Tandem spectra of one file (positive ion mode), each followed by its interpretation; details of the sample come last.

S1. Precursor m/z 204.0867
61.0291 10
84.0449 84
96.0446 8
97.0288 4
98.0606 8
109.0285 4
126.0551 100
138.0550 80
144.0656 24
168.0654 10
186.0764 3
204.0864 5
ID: Composition C8H14NO5+; not identified further. (p = 1.00). Retention time: 10.0 min.
Fragment ions: m/z 204.0864 C8H14NO5+ precursor | m/z 168.0654 C8H10NO3+ (2 H2O lost) | m/z 144.0656 C6H10NO3+ (C2H4O2 lost) | m/z 138.0550 C7H8NO2+ (CH6O3 lost) | m/z 126.0551 C6H8NO2+ (C2H6O3 lost) | m/z 98.0606 C5H8NO+ (C3H6O4 lost) | m/z 96.0446 C5H6NO+ (C3H8O4 lost) | m/z 84.0449 C4H6NO+ (C4H8O4 lost) | m/z 61.0291 C2H5O2+ (C6H9NO3 lost)

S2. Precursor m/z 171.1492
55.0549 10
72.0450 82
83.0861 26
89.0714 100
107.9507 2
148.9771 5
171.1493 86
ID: Ion C9H19N2O+, likely [M+H]+ of C9H18N2O; structure open. (p = 0.90). Retention time: 10.4 min.
Fragment ions: m/z 171.1493 C9H19N2O+ precursor | m/z 89.0714 C3H9N2O+ (C6H10 lost) | m/z 83.0861 C6H11+ (C3H8N2O lost) | m/z 72.0450 C3H6NO+ (C6H13N lost) | m/z 55.0549 C4H7+ (C5H12N2O lost)
Structure candidates for C9H18N2O [M+H]+, most likely first: 28% 3-Cyclohexyl-1,1-dimethylurea, CN(C)C(=O)NC1CCCCC1 | 72% none of these

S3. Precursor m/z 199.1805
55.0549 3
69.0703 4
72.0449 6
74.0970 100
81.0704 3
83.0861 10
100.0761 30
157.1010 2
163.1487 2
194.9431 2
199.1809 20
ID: Ion C11H23N2O+, likely [M+H]+ of C11H22N2O; structure open. (p = 0.96). Retention time: 9.9 min.
Fragment ions: m/z 199.1809 C11H23N2O+ precursor | m/z 100.0761 C5H10NO+ (C6H13N lost) | m/z 83.0861 C6H11+ (C5H12N2O lost) | m/z 74.0970 C4H12N+ (C7H11NO lost) | m/z 72.0449 C3H6NO+ (C8H17N lost) | m/z 69.0703 C5H9+ (C6H14N2O lost)
Structure candidates for C11H22N2O [M+H]+, most likely first: 20% 3-cyclohexyl-1,1-diethylurea, CCN(CC)C(=O)NC1CCCCC1 | 80% none of these

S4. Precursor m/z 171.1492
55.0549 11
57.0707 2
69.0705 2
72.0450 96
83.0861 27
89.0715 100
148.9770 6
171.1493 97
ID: Ion C9H19N2O+, likely [M+H]+ of C9H18N2O; structure open. (p = 0.90). Retention time: 10.0 min.
Fragment ions: m/z 171.1493 C9H19N2O+ precursor | m/z 89.0715 C3H9N2O+ (C6H10 lost) | m/z 83.0861 C6H11+ (C3H8N2O lost) | m/z 72.0450 C3H6NO+ (C6H13N lost) | m/z 55.0549 C4H7+ (C5H12N2O lost)
Structure candidates for C9H18N2O [M+H]+, most likely first: 28% 3-Cyclohexyl-1,1-dimethylurea, CN(C)C(=O)NC1CCCCC1 | 72% none of these

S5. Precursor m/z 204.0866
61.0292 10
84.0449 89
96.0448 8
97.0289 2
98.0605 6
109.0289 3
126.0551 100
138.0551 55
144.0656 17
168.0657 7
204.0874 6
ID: Composition C8H14NO5+; not identified further. (p = 1.00). Retention time: 10.1 min.
Fragment ions: m/z 204.0874 C8H14NO5+ precursor | m/z 168.0657 C8H10NO3+ (2 H2O lost) | m/z 144.0656 C6H10NO3+ (C2H4O2 lost) | m/z 138.0551 C7H8NO2+ (CH6O3 lost) | m/z 126.0551 C6H8NO2+ (C2H6O3 lost) | m/z 98.0605 C5H8NO+ (C3H6O4 lost) | m/z 96.0448 C5H6NO+ (C3H8O4 lost) | m/z 84.0449 C4H6NO+ (C4H8O4 lost) | m/z 61.0292 C2H5O2+ (C6H9NO3 lost)

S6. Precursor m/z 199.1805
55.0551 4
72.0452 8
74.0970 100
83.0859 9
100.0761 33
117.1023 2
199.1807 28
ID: Ion C11H23N2O+, likely [M+H]+ of C11H22N2O; structure open. (p = 0.96). Retention time: 10.1 min.
Fragment ions: m/z 199.1807 C11H23N2O+ precursor | m/z 100.0761 C5H10NO+ (C6H13N lost) | m/z 83.0859 C6H11+ (C5H12N2O lost) | m/z 74.0970 C4H12N+ (C7H11NO lost) | m/z 72.0452 C3H6NO+ (C8H17N lost)
Structure candidates for C11H22N2O [M+H]+, most likely first: 20% 3-cyclohexyl-1,1-diethylurea, CCN(CC)C(=O)NC1CCCCC1 | 80% none of these

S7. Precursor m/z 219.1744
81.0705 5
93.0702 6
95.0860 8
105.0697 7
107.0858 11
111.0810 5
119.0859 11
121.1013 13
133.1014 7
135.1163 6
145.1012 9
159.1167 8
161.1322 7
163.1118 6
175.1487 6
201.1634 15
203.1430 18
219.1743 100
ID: Composition C15H23O+; not identified further. (p = 0.99). Retention time: 10.5 min.
Fragment ions: m/z 219.1743 C15H23O+ precursor | m/z 203.1430 C14H19O+ (CH4 lost) | m/z 201.1634 C15H21+ (H2O lost) | m/z 175.1487 C13H19+ (C2H4O lost) | m/z 163.1118 C11H15O+ (C4H8 lost) | m/z 161.1322 C12H17+ (C3H6O lost) | m/z 159.1167 C12H15+ (C3H8O lost) | m/z 145.1012 C11H13+ (C4H10O lost) | m/z 135.1163 C10H15+ (C5H8O lost) | m/z 133.1014 C10H13+ (C5H10O lost) | m/z 121.1013 C9H13+ (C6H10O lost) | m/z 119.0859 C9H11+ (C6H12O lost) | m/z 111.0810 C7H11O+ (C8H12 lost) | m/z 107.0858 C8H11+ (C7H12O lost) | m/z 105.0697 C8H9+ (C7H14O lost) | m/z 95.0860 C7H11+ (C8H12O lost) | m/z 93.0702 C7H9+ (C8H14O lost) | m/z 81.0705 C6H9+ (C9H14O lost)

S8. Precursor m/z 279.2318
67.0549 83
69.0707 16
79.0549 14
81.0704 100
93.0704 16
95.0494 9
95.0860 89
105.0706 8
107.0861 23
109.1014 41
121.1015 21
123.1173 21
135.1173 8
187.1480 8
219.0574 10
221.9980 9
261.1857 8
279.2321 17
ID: Composition C18H31O2+; not identified further. (p = 1.00). Retention time: 10.1 min.
Fragment ions: m/z 279.2321 C18H31O2+ precursor | m/z 135.1173 C10H15+ (C8H16O2 lost) | m/z 123.1173 C9H15+ (C9H16O2 lost) | m/z 121.1015 C9H13+ (C9H18O2 lost) | m/z 109.1014 C8H13+ (C10H18O2 lost) | m/z 107.0861 C8H11+ (C10H20O2 lost) | m/z 105.0706 C8H9+ (C10H22O2 lost) | m/z 95.0860 C7H11+ (C11H20O2 lost) | m/z 95.0494 C6H7O+ (C12H24O lost) | m/z 93.0704 C7H9+ (C11H22O2 lost) | m/z 81.0704 C6H9+ (C12H22O2 lost) | m/z 79.0549 C6H7+ | m/z 69.0707 C5H9+ | m/z 67.0549 C5H7+

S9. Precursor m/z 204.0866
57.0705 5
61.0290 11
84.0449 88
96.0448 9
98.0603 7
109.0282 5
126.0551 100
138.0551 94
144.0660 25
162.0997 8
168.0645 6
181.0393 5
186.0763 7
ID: N-acetylglucosamine, C8H15NO6, [M+H-H2O]+, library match (level 2). SMILES CC(O)=NC1C(O)OC(CO)C(O)C1O. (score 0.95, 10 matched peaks). Retention time: 10.3 min.
Fragment ions: m/z 186.0763 C8H12NO4+ (H2O lost) | m/z 144.0660 C6H10NO3+ (C2H4O2 lost) | m/z 138.0551 C7H8NO2+ (CH6O3 lost) | m/z 126.0551 C6H8NO2+ (C2H6O3 lost) | m/z 109.0282 C6H5O2+ (C2H9NO3 lost) | m/z 98.0603 C5H8NO+ (C3H6O4 lost) | m/z 96.0448 C5H6NO+ (C3H8O4 lost) | m/z 84.0449 C4H6NO+ (C4H8O4 lost) | m/z 61.0290 C2H5O2+ (C6H9NO3 lost)

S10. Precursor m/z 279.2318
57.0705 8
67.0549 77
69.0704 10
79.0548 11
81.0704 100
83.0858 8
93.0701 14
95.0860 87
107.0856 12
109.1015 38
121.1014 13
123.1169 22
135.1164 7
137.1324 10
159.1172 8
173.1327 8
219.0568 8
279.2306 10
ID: Composition C18H31O2+; not identified further. (p = 1.00). Retention time: 10.0 min.
Fragment ions: m/z 279.2306 C18H31O2+ precursor | m/z 137.1324 C10H17+ (C8H14O2 lost) | m/z 135.1164 C10H15+ (C8H16O2 lost) | m/z 123.1169 C9H15+ (C9H16O2 lost) | m/z 121.1014 C9H13+ (C9H18O2 lost) | m/z 109.1015 C8H13+ (C10H18O2 lost) | m/z 107.0856 C8H11+ (C10H20O2 lost) | m/z 95.0860 C7H11+ (C11H20O2 lost) | m/z 93.0701 C7H9+ (C11H22O2 lost) | m/z 83.0858 C6H11+ (C12H20O2 lost) | m/z 81.0704 C6H9+ (C12H22O2 lost) | m/z 79.0548 C6H7+ | m/z 69.0704 C5H9+ | m/z 67.0549 C5H7+ | m/z 57.0705 C4H9+

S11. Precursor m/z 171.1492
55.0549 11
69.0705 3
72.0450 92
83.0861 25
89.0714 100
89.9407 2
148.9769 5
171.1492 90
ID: Ion C9H19N2O+, likely [M+H]+ of C9H18N2O; structure open. (p = 0.90). Retention time: 9.9 min.
Fragment ions: m/z 171.1492 C9H19N2O+ precursor | m/z 89.0714 C3H9N2O+ (C6H10 lost) | m/z 83.0861 C6H11+ (C3H8N2O lost) | m/z 72.0450 C3H6NO+ (C6H13N lost) | m/z 55.0549 C4H7+ (C5H12N2O lost)
Structure candidates for C9H18N2O [M+H]+, most likely first: 28% 3-Cyclohexyl-1,1-dimethylurea, CN(C)C(=O)NC1CCCCC1 | 72% none of these

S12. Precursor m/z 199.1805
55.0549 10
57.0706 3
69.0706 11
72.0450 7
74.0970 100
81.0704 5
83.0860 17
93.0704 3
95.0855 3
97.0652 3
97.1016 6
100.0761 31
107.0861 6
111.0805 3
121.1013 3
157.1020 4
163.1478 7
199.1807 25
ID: Ion C11H23N2O+, likely [M+H]+ of C11H22N2O; structure open. (p = 0.96). Retention time: 10.5 min.
Fragment ions: m/z 199.1807 C11H23N2O+ precursor | m/z 107.0861 C8H11+ (C3H12N2O lost) | m/z 100.0761 C5H10NO+ (C6H13N lost) | m/z 97.1016 C7H13+ (C4H10N2O lost) | m/z 83.0860 C6H11+ (C5H12N2O lost) | m/z 81.0704 C6H9+ (C5H14N2O lost) | m/z 74.0970 C4H12N+ (C7H11NO lost) | m/z 72.0450 C3H6NO+ (C8H17N lost) | m/z 69.0706 C5H9+ (C6H14N2O lost) | m/z 55.0549 C4H7+ (C7H16N2O lost)
Structure candidates for C11H22N2O [M+H]+, most likely first: 17% 3-cyclohexyl-1,1-diethylurea, CCN(CC)C(=O)NC1CCCCC1 | 83% none of these

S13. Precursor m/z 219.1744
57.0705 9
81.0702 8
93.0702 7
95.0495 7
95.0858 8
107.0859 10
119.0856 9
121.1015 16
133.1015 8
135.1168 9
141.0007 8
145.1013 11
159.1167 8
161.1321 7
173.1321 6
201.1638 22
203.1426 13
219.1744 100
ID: Composition C15H23O+; not identified further. (p = 1.00). Retention time: 10.0 min.
Fragment ions: m/z 219.1744 C15H23O+ precursor | m/z 203.1426 C14H19O+ (CH4 lost) | m/z 201.1638 C15H21+ (H2O lost) | m/z 173.1321 C13H17+ (C2H6O lost) | m/z 161.1321 C12H17+ (C3H6O lost) | m/z 159.1167 C12H15+ (C3H8O lost) | m/z 145.1013 C11H13+ (C4H10O lost) | m/z 135.1168 C10H15+ (C5H8O lost) | m/z 133.1015 C10H13+ (C5H10O lost) | m/z 121.1015 C9H13+ (C6H10O lost) | m/z 119.0856 C9H11+ (C6H12O lost) | m/z 107.0859 C8H11+ (C7H12O lost) | m/z 95.0858 C7H11+ (C8H12O lost) | m/z 95.0495 C6H7O+ (C9H16 lost) | m/z 93.0702 C7H9+ (C8H14O lost) | m/z 81.0702 C6H9+ (C9H14O lost) | m/z 57.0705 C4H9+ (C11H14O lost)
Structure candidates for C15H22O [M+H]+, most likely first: 15% alpha-Sinensal, C=CC(C)=CCC=C(C)CCC=C(C)C=O | 85% none of these

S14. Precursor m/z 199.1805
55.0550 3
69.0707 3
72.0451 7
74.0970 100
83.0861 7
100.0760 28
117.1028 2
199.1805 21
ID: Ion C11H23N2O+, likely [M+H]+ of C11H22N2O; structure open. (p = 0.96). Retention time: 10.0 min.
Fragment ions: m/z 199.1805 C11H23N2O+ precursor | m/z 100.0760 C5H10NO+ (C6H13N lost) | m/z 83.0861 C6H11+ (C5H12N2O lost) | m/z 74.0970 C4H12N+ (C7H11NO lost) | m/z 72.0451 C3H6NO+ (C8H17N lost)
Structure candidates for C11H22N2O [M+H]+, most likely first: 20% 3-cyclohexyl-1,1-diethylurea, CCN(CC)C(=O)NC1CCCCC1 | 80% none of these

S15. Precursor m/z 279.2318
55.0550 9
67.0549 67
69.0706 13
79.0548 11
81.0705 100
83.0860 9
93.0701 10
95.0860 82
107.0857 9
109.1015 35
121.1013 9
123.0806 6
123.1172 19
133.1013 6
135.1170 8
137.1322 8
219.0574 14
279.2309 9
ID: Composition C18H31O2+; not identified further. (p = 1.00). Retention time: 9.8 min.
Fragment ions: m/z 279.2309 C18H31O2+ precursor | m/z 137.1322 C10H17+ (C8H14O2 lost) | m/z 135.1170 C10H15+ (C8H16O2 lost) | m/z 133.1013 C10H13+ (C8H18O2 lost) | m/z 123.1172 C9H15+ (C9H16O2 lost) | m/z 123.0806 C8H11O+ (C10H20O lost) | m/z 121.1013 C9H13+ (C9H18O2 lost) | m/z 109.1015 C8H13+ (C10H18O2 lost) | m/z 107.0857 C8H11+ (C10H20O2 lost) | m/z 95.0860 C7H11+ (C11H20O2 lost) | m/z 93.0701 C7H9+ (C11H22O2 lost) | m/z 83.0860 C6H11+ (C12H20O2 lost) | m/z 81.0705 C6H9+ (C12H22O2 lost) | m/z 79.0548 C6H7+ | m/z 69.0706 C5H9+ | m/z 67.0549 C5H7+ | m/z 55.0550 C4H7+

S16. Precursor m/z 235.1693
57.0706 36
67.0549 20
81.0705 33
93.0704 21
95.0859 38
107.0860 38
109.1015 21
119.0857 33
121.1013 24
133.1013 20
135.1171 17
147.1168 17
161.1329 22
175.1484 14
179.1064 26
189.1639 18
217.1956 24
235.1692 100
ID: Ion C15H23O2+, likely [M+H]+ of C15H22O2; structure open. (p = 0.95). Retention time: 9.9 min.
Fragment ions: m/z 235.1692 C15H23O2+ precursor | m/z 189.1639 C14H21+ (CH2O2 lost) | m/z 179.1064 C11H15O2+ (C4H8 lost) | m/z 175.1484 C13H19+ (C2H4O2 lost) | m/z 161.1329 C12H17+ (C3H6O2 lost) | m/z 147.1168 C11H15+ (C4H8O2 lost) | m/z 135.1171 C10H15+ (C5H8O2 lost) | m/z 133.1013 C10H13+ (C5H10O2 lost) | m/z 121.1013 C9H13+ (C6H10O2 lost) | m/z 119.0857 C9H11+ (C6H12O2 lost) | m/z 109.1015 C8H13+ (C7H10O2 lost) | m/z 107.0860 C8H11+ (C7H12O2 lost) | m/z 95.0859 C7H11+ (C8H12O2 lost) | m/z 93.0704 C7H9+ (C8H14O2 lost) | m/z 81.0705 C6H9+ (C9H14O2 lost) | m/z 67.0549 C5H7+ (C10H16O2 lost) | m/z 57.0706 C4H9+ (C11H14O2 lost)
Structure candidates for C15H22O2 [M+H]+, most likely first: 11% 3,5-Ditert-butyl-4-hydroxybenzaldehyde, CC(C)(C)c1cc(C=O)cc(C(C)(C)C)c1O | 11% 3,5-Di-tert-butylsalicylaldehyde, CC(C)(C)c1cc(C=O)c(O)c(C(C)(C)C)c1 | 4% 3,5-Di-tert-butylbenzoic acid, CC(C)(C)c1cc(C(=O)O)cc(C(C)(C)C)c1 | 74% none of these

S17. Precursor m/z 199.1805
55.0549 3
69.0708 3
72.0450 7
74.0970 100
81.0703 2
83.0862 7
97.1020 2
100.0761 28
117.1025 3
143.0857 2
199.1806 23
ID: Ion C11H23N2O+, likely [M+H]+ of C11H22N2O; structure open. (p = 0.96). Retention time: 9.8 min.
Fragment ions: m/z 199.1806 C11H23N2O+ precursor | m/z 100.0761 C5H10NO+ (C6H13N lost) | m/z 83.0862 C6H11+ (C5H12N2O lost) | m/z 74.0970 C4H12N+ (C7H11NO lost) | m/z 72.0450 C3H6NO+ (C8H17N lost)
Structure candidates for C11H22N2O [M+H]+, most likely first: 20% 3-cyclohexyl-1,1-diethylurea, CCN(CC)C(=O)NC1CCCCC1 | 80% none of these

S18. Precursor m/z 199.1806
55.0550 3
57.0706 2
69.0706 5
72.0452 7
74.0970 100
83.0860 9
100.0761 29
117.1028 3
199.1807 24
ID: Ion C11H23N2O+, likely [M+H]+ of C11H22N2O; structure open. (p = 0.96). Retention time: 10.1 min.
Fragment ions: m/z 199.1807 C11H23N2O+ precursor | m/z 100.0761 C5H10NO+ (C6H13N lost) | m/z 83.0860 C6H11+ (C5H12N2O lost) | m/z 74.0970 C4H12N+ (C7H11NO lost) | m/z 72.0452 C3H6NO+ (C8H17N lost) | m/z 69.0706 C5H9+ (C6H14N2O lost)
Structure candidates for C11H22N2O [M+H]+, most likely first: 20% 3-cyclohexyl-1,1-diethylurea, CCN(CC)C(=O)NC1CCCCC1 | 80% none of these

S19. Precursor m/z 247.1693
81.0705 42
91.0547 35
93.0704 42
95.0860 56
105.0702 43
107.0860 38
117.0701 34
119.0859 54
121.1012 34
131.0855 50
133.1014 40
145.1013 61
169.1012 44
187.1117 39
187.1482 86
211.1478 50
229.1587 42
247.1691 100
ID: Composition C16H23O2+; not identified further. (p = 1.00). Retention time: 10.5 min.
Fragment ions: m/z 247.1691 C16H23O2+ precursor | m/z 229.1587 C16H21O+ (H2O lost) | m/z 211.1478 C16H19+ (2 H2O lost) | m/z 187.1482 C14H19+ (C2H4O2 lost) | m/z 187.1117 C13H15O+ (C3H8O lost) | m/z 169.1012 C13H13+ (C3H10O2 lost) | m/z 145.1013 C11H13+ (C5H10O2 lost) | m/z 133.1014 C10H13+ (C6H10O2 lost) | m/z 131.0855 C10H11+ (C6H12O2 lost) | m/z 121.1012 C9H13+ (C7H10O2 lost) | m/z 119.0859 C9H11+ (C7H12O2 lost) | m/z 117.0701 C9H9+ (C7H14O2 lost) | m/z 107.0860 C8H11+ (C8H12O2 lost) | m/z 105.0702 C8H9+ (C8H14O2 lost) | m/z 95.0860 C7H11+ (C9H12O2 lost) | m/z 93.0704 C7H9+ (C9H14O2 lost) | m/z 91.0547 C7H7+ (C9H16O2 lost) | m/z 81.0705 C6H9+ (C10H14O2 lost)

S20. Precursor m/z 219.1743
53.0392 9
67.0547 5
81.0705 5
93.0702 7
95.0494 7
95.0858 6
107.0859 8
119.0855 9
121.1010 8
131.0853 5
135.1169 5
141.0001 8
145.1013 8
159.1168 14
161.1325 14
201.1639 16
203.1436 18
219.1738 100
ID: Composition C15H23O+; not identified further. (p = 1.00). Retention time: 9.8 min.
Fragment ions: m/z 219.1738 C15H23O+ precursor | m/z 203.1436 C14H19O+ (CH4 lost) | m/z 201.1639 C15H21+ (H2O lost) | m/z 161.1325 C12H17+ (C3H6O lost) | m/z 159.1168 C12H15+ (C3H8O lost) | m/z 145.1013 C11H13+ (C4H10O lost) | m/z 135.1169 C10H15+ (C5H8O lost) | m/z 131.0853 C10H11+ (C5H12O lost) | m/z 121.1010 C9H13+ (C6H10O lost) | m/z 119.0855 C9H11+ (C6H12O lost) | m/z 107.0859 C8H11+ (C7H12O lost) | m/z 95.0858 C7H11+ (C8H12O lost) | m/z 95.0494 C6H7O+ (C9H16 lost) | m/z 93.0702 C7H9+ (C8H14O lost) | m/z 81.0705 C6H9+ (C9H14O lost) | m/z 67.0547 C5H7+ (C10H16O lost) | m/z 53.0392 C4H5+ (C11H18O lost)

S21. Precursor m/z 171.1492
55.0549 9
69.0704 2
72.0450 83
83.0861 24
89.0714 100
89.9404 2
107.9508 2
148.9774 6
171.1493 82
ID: Ion C9H19N2O+, likely [M+H]+ of C9H18N2O; structure open. (p = 0.90). Retention time: 9.8 min.
Fragment ions: m/z 171.1493 C9H19N2O+ precursor | m/z 89.0714 C3H9N2O+ (C6H10 lost) | m/z 83.0861 C6H11+ (C3H8N2O lost) | m/z 72.0450 C3H6NO+ (C6H13N lost) | m/z 55.0549 C4H7+ (C5H12N2O lost)
Structure candidates for C9H18N2O [M+H]+, most likely first: 28% 3-Cyclohexyl-1,1-dimethylurea, CN(C)C(=O)NC1CCCCC1 | 72% none of these

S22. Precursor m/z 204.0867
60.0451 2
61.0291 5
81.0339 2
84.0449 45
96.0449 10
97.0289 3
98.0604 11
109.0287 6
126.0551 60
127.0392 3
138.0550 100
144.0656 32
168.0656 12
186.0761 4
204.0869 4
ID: Composition C8H14NO5+; not identified further. (p = 1.00). Retention time: 9.9 min.
Fragment ions: m/z 204.0869 C8H14NO5+ precursor | m/z 168.0656 C8H10NO3+ (2 H2O lost) | m/z 144.0656 C6H10NO3+ (C2H4O2 lost) | m/z 138.0550 C7H8NO2+ (CH6O3 lost) | m/z 126.0551 C6H8NO2+ (C2H6O3 lost) | m/z 109.0287 C6H5O2+ (C2H9NO3 lost) | m/z 98.0604 C5H8NO+ (C3H6O4 lost) | m/z 96.0449 C5H6NO+ (C3H8O4 lost) | m/z 84.0449 C4H6NO+ (C4H8O4 lost) | m/z 61.0291 C2H5O2+ (C6H9NO3 lost)

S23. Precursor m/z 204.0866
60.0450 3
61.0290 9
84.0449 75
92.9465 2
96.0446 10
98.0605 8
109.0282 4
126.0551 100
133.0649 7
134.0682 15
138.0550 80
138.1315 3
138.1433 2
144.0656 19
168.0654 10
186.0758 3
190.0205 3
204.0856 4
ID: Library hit: N-acetylglucosamine; C8H15NO6; [M+H-H2O]+; CC(O)=NC1C(O)OC(CO)C(O)C1O. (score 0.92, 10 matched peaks). Retention time: 10.2 min.
Fragment ions: m/z 204.0856 C8H14NO5+ precursor | m/z 186.0758 C8H12NO4+ (H2O lost) | m/z 168.0654 C8H10NO3+ (2 H2O lost) | m/z 144.0656 C6H10NO3+ (C2H4O2 lost) | m/z 138.0550 C7H8NO2+ (CH6O3 lost) | m/z 126.0551 C6H8NO2+ (C2H6O3 lost) | m/z 109.0282 C6H5O2+ (C2H9NO3 lost) | m/z 98.0605 C5H8NO+ (C3H6O4 lost) | m/z 96.0446 C5H6NO+ (C3H8O4 lost) | m/z 84.0449 C4H6NO+ (C4H8O4 lost) | m/z 61.0290 C2H5O2+ (C6H9NO3 lost) | m/z 60.0450 C2H6NO+ (C6H8O4 lost)

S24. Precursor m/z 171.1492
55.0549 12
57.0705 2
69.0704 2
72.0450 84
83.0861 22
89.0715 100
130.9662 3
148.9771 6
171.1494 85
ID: Ion C9H19N2O+, likely [M+H]+ of C9H18N2O; structure open. (p = 0.90). Retention time: 10.2 min.
Fragment ions: m/z 171.1494 C9H19N2O+ precursor | m/z 89.0715 C3H9N2O+ (C6H10 lost) | m/z 83.0861 C6H11+ (C3H8N2O lost) | m/z 72.0450 C3H6NO+ (C6H13N lost) | m/z 55.0549 C4H7+ (C5H12N2O lost)
Structure candidates for C9H18N2O [M+H]+, most likely first: 28% 3-Cyclohexyl-1,1-dimethylurea, CN(C)C(=O)NC1CCCCC1 | 72% none of these

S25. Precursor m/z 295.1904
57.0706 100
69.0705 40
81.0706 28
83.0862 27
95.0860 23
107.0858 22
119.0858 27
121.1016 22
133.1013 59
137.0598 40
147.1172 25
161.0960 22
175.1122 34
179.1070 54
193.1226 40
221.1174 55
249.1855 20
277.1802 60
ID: Composition C17H27O4+; not identified further. (p = 0.99). Retention time: 10.5 min.
Fragment ions: m/z 277.1802 C17H25O3+ (H2O lost) | m/z 249.1855 C16H25O2+ (CH2O2 lost) | m/z 221.1174 C13H17O3+ (C4H10O lost) | m/z 193.1226 C12H17O2+ (C5H10O2 lost) | m/z 179.1070 C11H15O2+ (C6H12O2 lost) | m/z 175.1122 C12H15O+ (C5H12O3 lost) | m/z 161.0960 C11H13O+ (C6H14O3 lost) | m/z 147.1172 C11H15+ (C6H12O4 lost) | m/z 137.0598 C8H9O2+ (C9H18O2 lost) | m/z 133.1013 C10H13+ (C7H14O4 lost) | m/z 121.1016 C9H13+ (C8H14O4 lost) | m/z 119.0858 C9H11+ (C8H16O4 lost) | m/z 107.0858 C8H11+ (C9H16O4 lost) | m/z 95.0860 C7H11+ | m/z 83.0862 C6H11+ | m/z 81.0706 C6H9+ | m/z 69.0705 C5H9+ | m/z 57.0706 C4H9+

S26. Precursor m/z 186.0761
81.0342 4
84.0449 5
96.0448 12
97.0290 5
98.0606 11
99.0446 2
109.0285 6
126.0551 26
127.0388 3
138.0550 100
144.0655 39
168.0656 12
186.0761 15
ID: Composition C8H12NO4+; not identified further. (p = 1.00). Retention time: 9.9 min.
Fragment ions: m/z 186.0761 C8H12NO4+ precursor | m/z 168.0656 C8H10NO3+ (H2O lost) | m/z 144.0655 C6H10NO3+ (C2H2O lost) | m/z 138.0550 C7H8NO2+ (CH4O2 lost) | m/z 126.0551 C6H8NO2+ (C2H4O2 lost) | m/z 109.0285 C6H5O2+ (C2H7NO2 lost) | m/z 98.0606 C5H8NO+ (C3H4O3 lost) | m/z 97.0290 C5H5O2+ (C3H7NO2 lost) | m/z 96.0448 C5H6NO+ (C3H6O3 lost) | m/z 84.0449 C4H6NO+ (C4H6O3 lost)
Structure candidates, most likely first: 30% N-acetylglucosamine, CC(=O)NC1C(O)OC(CO)C(O)C1O as [M+H-2H2O]+ | 13% N-Acetyl-D-Mannosamine, CC(=O)NC(C=O)C(O)C(O)C(O)CO as [M+H-2H2O]+ | 9% CC(=O)NC1C2OCC(O2)C(O)C1O as [M+H-H2O]+ | 8% 2-Acetamidoglucal, CC(=O)NC1=COC(CO)C(O)C1O as [M+H-H2O]+ | 6% CC(=O)NC1=CC(O)C(CO)OC1O as [M+H-H2O]+ | 34% none of these

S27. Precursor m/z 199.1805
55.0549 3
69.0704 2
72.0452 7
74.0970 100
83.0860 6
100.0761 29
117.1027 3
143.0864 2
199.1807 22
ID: Ion C11H23N2O+, likely [M+H]+ of C11H22N2O; structure open. Class: Organic carbonic acids and derivatives. (p = 0.96). Retention time: 10.4 min.
Fragment ions: m/z 199.1807 C11H23N2O+ precursor | m/z 100.0761 C5H10NO+ (C6H13N lost) | m/z 83.0860 C6H11+ (C5H12N2O lost) | m/z 74.0970 C4H12N+ (C7H11NO lost) | m/z 72.0452 C3H6NO+ (C8H17N lost)
Structure candidates for C11H22N2O [M+H]+, most likely first: 20% 3-cyclohexyl-1,1-diethylurea, CCN(CC)C(=O)NC1CCCCC1 | 80% none of these

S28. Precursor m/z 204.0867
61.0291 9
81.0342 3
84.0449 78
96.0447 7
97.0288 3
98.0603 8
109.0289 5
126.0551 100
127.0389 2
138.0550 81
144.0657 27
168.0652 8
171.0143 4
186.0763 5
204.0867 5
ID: C8H15NO6, seen as [M+H-H2O]+. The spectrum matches N-acetylglucosamine, CC(O)=NC1C(O)OC(CO)C(O)C1O (MSI level 2). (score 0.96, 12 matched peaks). Retention time: 9.9 min.
Fragment ions: m/z 204.0867 C8H14NO5+ precursor | m/z 186.0763 C8H12NO4+ (H2O lost) | m/z 168.0652 C8H10NO3+ (2 H2O lost) | m/z 144.0657 C6H10NO3+ (C2H4O2 lost) | m/z 138.0550 C7H8NO2+ (CH6O3 lost) | m/z 127.0389 C6H7O3+ (C2H7NO2 lost) | m/z 126.0551 C6H8NO2+ (C2H6O3 lost) | m/z 109.0289 C6H5O2+ (C2H9NO3 lost) | m/z 98.0603 C5H8NO+ (C3H6O4 lost) | m/z 97.0288 C5H5O2+ (C3H9NO3 lost) | m/z 96.0447 C5H6NO+ (C3H8O4 lost) | m/z 84.0449 C4H6NO+ (C4H8O4 lost) | m/z 81.0342 C5H5O+ (C3H9NO4 lost) | m/z 61.0291 C2H5O2+ (C6H9NO3 lost)

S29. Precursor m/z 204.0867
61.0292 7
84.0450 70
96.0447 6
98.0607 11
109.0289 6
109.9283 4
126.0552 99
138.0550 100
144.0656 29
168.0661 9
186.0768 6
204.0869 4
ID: Neutral formula C8H15NO6 ([M+H-H2O]+); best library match N-acetylglucosamine, SMILES CC(O)=NC1C(O)OC(CO)C(O)C1O. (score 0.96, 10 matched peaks). Retention time: 10.4 min.
Fragment ions: m/z 204.0869 C8H14NO5+ precursor | m/z 186.0768 C8H12NO4+ (H2O lost) | m/z 168.0661 C8H10NO3+ (2 H2O lost) | m/z 144.0656 C6H10NO3+ (C2H4O2 lost) | m/z 138.0550 C7H8NO2+ (CH6O3 lost) | m/z 126.0552 C6H8NO2+ (C2H6O3 lost) | m/z 109.0289 C6H5O2+ (C2H9NO3 lost) | m/z 98.0607 C5H8NO+ (C3H6O4 lost) | m/z 96.0447 C5H6NO+ (C3H8O4 lost) | m/z 84.0450 C4H6NO+ (C4H8O4 lost) | m/z 61.0292 C2H5O2+ (C6H9NO3 lost)

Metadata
Source: Tolypothrix tenuis SAG 94.79
Acquired on: Q Exactive HF
Preparation in this study: Shaking flask cultures centrifuged; supernatant extracted by SPE, cell pellet extracted with 80% methanol; Q Exactive HF non-targeted LC-MS/MS.
Material: culture supernatant
Setting: shaking flask culture
Extract: solid phase extraction
Title: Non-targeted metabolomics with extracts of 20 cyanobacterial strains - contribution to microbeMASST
